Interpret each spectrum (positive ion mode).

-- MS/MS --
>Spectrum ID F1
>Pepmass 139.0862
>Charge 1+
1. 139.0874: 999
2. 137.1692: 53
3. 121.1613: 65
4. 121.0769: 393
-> Ion C7H11N2O+, likely [M+H]+ of C7H10N2O; structure open. Confidence 0.92. Retention 3.6 min.
Annotated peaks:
- m/z 121.0769 C7H9N2+
- m/z 139.0874 precursor
Chance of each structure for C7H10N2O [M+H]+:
- 2-hydroxy-1-methyl-3,4-dihydro-2H-pyridine-5-carbonitrile, CN1C=C(C#N)CCC1O (0.15)
- (5-cyclopropyl-1H-imidazol-2-yl)methanol, OCc1ncc(C2CC2)[nH]1 (0.05)
- 6-methyl-6,7-dihydro-5H-pyrrolo[1,2-a]imidazol-7-ol, CC1Cn2ccnc2C1O (0.04)
- not listed (0.76)

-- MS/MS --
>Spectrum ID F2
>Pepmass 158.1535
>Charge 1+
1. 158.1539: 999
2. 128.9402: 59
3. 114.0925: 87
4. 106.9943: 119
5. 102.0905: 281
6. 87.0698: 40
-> Ion C9H20NO+, likely [M+H]+ of C9H19NO; structure open. Confidence 0.91. Retention 4.4 min.
Annotated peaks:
- m/z 102.0905 C5H12NO+
- m/z 114.0925 C6H12NO+
- m/z 158.1539 precursor

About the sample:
Instrument: maXis
Sample metadata: run type: blank
Dataset: Staphylococcus healthy skin isolates
